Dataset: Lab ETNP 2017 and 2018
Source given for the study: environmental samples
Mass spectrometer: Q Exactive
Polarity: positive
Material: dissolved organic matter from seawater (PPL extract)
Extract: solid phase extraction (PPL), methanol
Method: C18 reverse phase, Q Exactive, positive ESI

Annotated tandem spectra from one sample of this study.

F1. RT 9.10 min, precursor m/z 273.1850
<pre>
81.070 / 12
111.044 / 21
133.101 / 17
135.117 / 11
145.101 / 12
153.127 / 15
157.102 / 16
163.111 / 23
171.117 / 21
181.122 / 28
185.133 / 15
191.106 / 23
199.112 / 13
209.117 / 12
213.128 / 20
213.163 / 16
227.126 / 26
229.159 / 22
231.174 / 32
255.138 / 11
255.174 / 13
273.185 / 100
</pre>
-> The ion is C18H25O2+. Estimated probability 0.98.
Peaks:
m/z 81.070 C6H9+
m/z 111.044 C6H7O2+
m/z 133.101 C10H13+
m/z 135.117 C10H15+
m/z 145.101 C11H13+
m/z 153.127 C10H17O+
m/z 157.102 C12H13+
m/z 163.111 C11H15O+
m/z 171.117 C13H15+
m/z 181.122 C11H17O2+ (loss of C7H8)
m/z 185.133 C14H17+ (loss of C4H8O2)
m/z 191.106 C12H15O2+ (loss of C6H10)
m/z 199.112 C14H15O+ (loss of C4H10O)
m/z 213.128 C15H17O+ (loss of C3H8O)
m/z 213.163 C16H21+ (loss of C2H4O2)
m/z 229.159 C16H21O+ (loss of C2H4O)
m/z 231.174 C16H23O+ (loss of C2H2O)
m/z 255.174 C18H23O+ (loss of H2O)
m/z 273.185 C18H25O2+ precursor

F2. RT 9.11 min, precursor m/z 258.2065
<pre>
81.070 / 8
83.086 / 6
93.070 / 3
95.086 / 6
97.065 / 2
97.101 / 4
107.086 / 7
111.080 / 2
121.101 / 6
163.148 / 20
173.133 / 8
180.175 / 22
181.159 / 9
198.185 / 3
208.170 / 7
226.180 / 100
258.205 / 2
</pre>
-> C14H28NO3+; most likely C14H27NO3 as [M+H]+. No structure assigned. Class: Fatty Acyls. Estimated probability 0.99.
Candidates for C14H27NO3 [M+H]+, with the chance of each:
COC(=O)CCCCCCCCCCCC(N)=O (in silico) 0.09
14-amino-14-oxotetradecanoic acid, NC(=O)CCCCCCCCCCCCC(=O)O (in silico) 0.03
something else 0.88
Peaks:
m/z 81.070 C6H9+
m/z 83.086 C6H11+
m/z 95.086 C7H11+
m/z 97.101 C7H13+
m/z 107.086 C8H11+
m/z 121.101 C9H13+
m/z 163.148 C12H19+ (loss of C2H9NO3)
m/z 173.133 C13H17+ (loss of CH11NO3)
m/z 180.175 C12H22N+ (loss of C2H6O3)
m/z 181.159 C12H21O+ (loss of C2H7NO2)
m/z 208.170 C13H22NO+ (loss of CH6O2)
m/z 226.180 C13H24NO2+ (loss of CH4O)
m/z 258.205 C14H28NO3+ precursor

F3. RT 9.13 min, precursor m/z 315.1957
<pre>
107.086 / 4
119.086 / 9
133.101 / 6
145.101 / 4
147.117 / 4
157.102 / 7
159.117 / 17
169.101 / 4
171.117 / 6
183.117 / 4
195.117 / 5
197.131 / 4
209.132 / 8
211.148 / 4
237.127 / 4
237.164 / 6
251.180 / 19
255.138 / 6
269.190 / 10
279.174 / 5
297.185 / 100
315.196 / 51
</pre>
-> The ion is C20H27O3+. Estimated probability 1.00.
Peaks:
m/z 107.086 C8H11+
m/z 119.086 C9H11+
m/z 133.101 C10H13+
m/z 145.101 C11H13+
m/z 147.117 C11H15+
m/z 157.102 C12H13+
m/z 159.117 C12H15+
m/z 171.117 C13H15+
m/z 195.117 C15H15+
m/z 209.132 C16H17+
m/z 211.148 C16H19+
m/z 237.164 C18H21+ (loss of C2H6O3)
m/z 251.180 C19H23+ (loss of CH2O2 + H2O)
m/z 255.138 C17H19O2+ (loss of C3H8O)
m/z 269.190 C19H25O+ (loss of CH2O2)
m/z 279.174 C20H23O+ (loss of 2 H2O)
m/z 297.185 C20H25O2+ (loss of H2O)
m/z 315.196 C20H27O3+ precursor
